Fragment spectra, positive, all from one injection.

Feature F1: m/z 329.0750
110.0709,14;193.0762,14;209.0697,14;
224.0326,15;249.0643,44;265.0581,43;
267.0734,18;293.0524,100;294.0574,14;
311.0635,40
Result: Ion C16H13N2O6+, likely [M+H]+ of C16H12N2O6; structure open. Observed at 2.8 min.
Structure candidates for C16H12N2O6 [M+H]+, most likely first: Actinocin, Cc1c2oc3c(C)ccc(C(=O)O)c3nc-2c(C(=O)O)c(N)c1=O, p=11%; other, p=89%
Peaks: 193.0762: C13H9N2+; 209.0697: C13H9N2O+; 249.0643: C15H9N2O2+ (loss of CH4O4); 265.0581: C15H9N2O3+ (loss of CH2O2 + H2O); 293.0524: C16H9N2O4+ (loss of 2 H2O); 311.0635: C16H11N2O5+ (loss of H2O)

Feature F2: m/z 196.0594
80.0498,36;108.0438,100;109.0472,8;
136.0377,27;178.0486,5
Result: Composition C9H10NO4+; not identified further. Likely class: Benzene and substituted derivatives. Observed at 3.0 min.
Peaks: 80.0498: C5H6N+; 108.0438: C6H6NO+ (loss of C3H4O3); 136.0377: C7H6NO2+ (loss of C2H4O2); 178.0486: C9H8NO3+ (loss of H2O)

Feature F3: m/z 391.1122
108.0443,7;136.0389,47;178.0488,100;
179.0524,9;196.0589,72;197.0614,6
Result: Composition C18H19N2O8+; not identified further. Likely class: Benzene and substituted derivatives. Observed at 3.0 min.
Peaks: 108.0443: C6H6NO+; 136.0389: C7H6NO2+; 178.0488: C9H8NO3+; 196.0589: C9H10NO4+

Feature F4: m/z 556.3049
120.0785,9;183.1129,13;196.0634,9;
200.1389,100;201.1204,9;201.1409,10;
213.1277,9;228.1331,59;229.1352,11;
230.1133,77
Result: Ion C24H42N7O8+, likely [M+H]+ of C24H41N7O8; structure open. Observed at 3.0 min.
Structure candidates for C24H41N7O8 [M+H]+, most likely first: CCC(C)C(NC(=O)C(N)CC(N)=O)C(=O)NC(C(=O)N1CCCC1C(=O)NC(CC(N)=O)C(=O)O)C(C)C (in silico), p=14%; CC(C)CC(NC(=O)C(N)CC(N)=O)C(=O)NC(C(=O)N1CCCC1C(=O)NC(CC(N)=O)C(=O)O)C(C)C (in silico), p=5%; CC(NC(=O)CN)C(=O)NC(C(=O)NC(C(=O)N1CCCC1C(=O)NC(CC(N)=O)C(=O)O)C(C)C)C(C)C, p=4%; other, p=77%
Peaks: 183.1129: C9H15N2O2+; 200.1389: C9H18N3O2+; 213.1277: C15H17O+; 228.1331: C10H18N3O3+

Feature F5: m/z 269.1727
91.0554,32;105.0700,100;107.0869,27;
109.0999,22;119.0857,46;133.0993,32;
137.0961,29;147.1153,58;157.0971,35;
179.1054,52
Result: Composition C15H25O4+; not identified further. Observed at 3.2 min.
Structure candidates for C15H24O4 [M+H]+, most likely first: Deoxydihydro-artemisinin, CC1CCC2C(C)C(O)OC3OC4(C)CCC1C32O4, p=6%; CC1CCC2C(C)COC3OC4(C)CCC1C32OO4, p=4%; other, p=90%
Peaks: 105.0700: C8H9+; 109.0999: C8H13+; 119.0857: C9H11+; 137.0961: C9H13O+; 147.1153: C11H15+; 179.1054: C11H15O2+ (loss of C4H10O2)

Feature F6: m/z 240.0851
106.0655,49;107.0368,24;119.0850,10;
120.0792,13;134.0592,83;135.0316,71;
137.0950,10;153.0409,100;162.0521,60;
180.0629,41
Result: Ion C11H14NO5+, likely [M+H]+ of C11H13NO5; structure open. Likely class: Carboxylic acids and derivatives. Observed at 3.5 min.
Peaks: 106.0655: C7H8N+; 107.0368: C6H5NO+•; 119.0850: C9H11+; 120.0792: C8H10N+; 134.0592: C8H8NO+; 135.0316: C7H5NO2+•; 137.0950: C9H13O+; 153.0409: C7H7NO3+•

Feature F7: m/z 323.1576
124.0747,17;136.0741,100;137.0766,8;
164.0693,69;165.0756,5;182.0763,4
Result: Composition C16H23N2O5+; not identified further. Observed at 3.5 min.
Peaks: 124.0747: C7H10NO+; 136.0741: C8H10NO+; 164.0693: C9H10NO2+

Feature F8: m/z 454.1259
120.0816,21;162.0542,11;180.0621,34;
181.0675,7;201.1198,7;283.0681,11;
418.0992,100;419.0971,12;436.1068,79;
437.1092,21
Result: Unassigned. Observed at 3.7 min.

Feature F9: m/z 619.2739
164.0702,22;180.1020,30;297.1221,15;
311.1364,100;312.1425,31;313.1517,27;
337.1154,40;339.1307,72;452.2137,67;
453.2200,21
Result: Ion C33H39N4O8+, likely [M+H]+ of C33H38N4O8; structure open. Likely class: Tetrapyrroles and derivatives. Observed at 4.2 min.
Structure candidates for C33H38N4O8 [M+H]+, most likely first: C=CC1=C(C)C(Cc2[nH]c(C3c4[nH]c(CC5NC(=O)C(C)=C5CCO)c(C)c4C(=O)C3C(=O)O)c(CCC(=O)O)c2C)NC1=O (in silico), p=17%; other, p=83%
Peaks: 164.0702: C9H10NO2+; 180.1020: C10H14NO2+; 297.1221: C17H17N2O3+; 311.1364: C18H19N2O3+

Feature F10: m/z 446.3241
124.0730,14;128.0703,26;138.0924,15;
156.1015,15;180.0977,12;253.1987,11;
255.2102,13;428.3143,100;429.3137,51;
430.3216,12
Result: Composition C27H44NO4+; not identified further. Observed at 4.3 min.
Peaks: 128.0703: C6H10NO2+; 156.1015: C8H14NO2+; 255.2102: C19H27+; 428.3143: C27H42NO3+ (loss of H2O)

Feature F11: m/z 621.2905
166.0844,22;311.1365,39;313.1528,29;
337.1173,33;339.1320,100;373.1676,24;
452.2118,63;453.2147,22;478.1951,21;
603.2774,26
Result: Ion C33H41N4O8+, likely [M+H]+ of C33H40N4O8; structure open. Likely class: Tetrapyrroles and derivatives. Observed at 4.3 min.
Peaks: 311.1365: C18H19N2O3+; 313.1528: C18H21N2O3+; 337.1173: C19H17N2O4+; 339.1320: C19H19N2O4+; 373.1676: C15H25N4O7+; 452.2118: C22H32N2O8+•; 478.1951: C26H28N3O6+; 603.2774: C33H39N4O7+ (loss of H2O)

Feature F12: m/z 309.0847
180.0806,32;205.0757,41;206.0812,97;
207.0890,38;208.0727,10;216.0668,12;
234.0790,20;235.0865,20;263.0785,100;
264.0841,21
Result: Ion C17H13N2O4+, likely [M+H]+ of C17H12N2O4; structure open. Observed at 4.4 min.
Structure candidates for C17H12N2O4 [M+H]+, most likely first: Flazin, O=C(O)c1cc2c([nH]c3ccccc32)c(-c2ccc(CO)o2)n1, p=52%; O=C1c2ncccc2-c2[nH]c(=O)c3cc(CO)c(CO)cc3c21, p=3%; other, p=45%
Peaks: 180.0806: C13H10N+; 205.0757: C14H9N2+; 216.0668: C15H8N2+•; 234.0790: C15H10N2O+•; 235.0865: C15H11N2O+ (loss of C2H2O3); 263.0785: C16H11N2O2+ (loss of CH2O2)

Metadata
The study covers: Homo sapiens, Bacteria
Acquired on: Orbitrap Fusion
Preparation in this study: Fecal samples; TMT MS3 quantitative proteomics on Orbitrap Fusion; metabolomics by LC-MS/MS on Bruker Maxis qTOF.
Study design: Fecal samples from patients with ulcerative colitis of varying endoscopic severity were profiled by metabolomics and TMT metaproteomics. The design compares severity groups (UC 1 to 5) based on clinical endoscopic scores.
Study: UC Severity Multiomics MSV000082094
Tags: Ulcerative Colitis, Metaproteomics, Quantitative Proteomics
MassIVE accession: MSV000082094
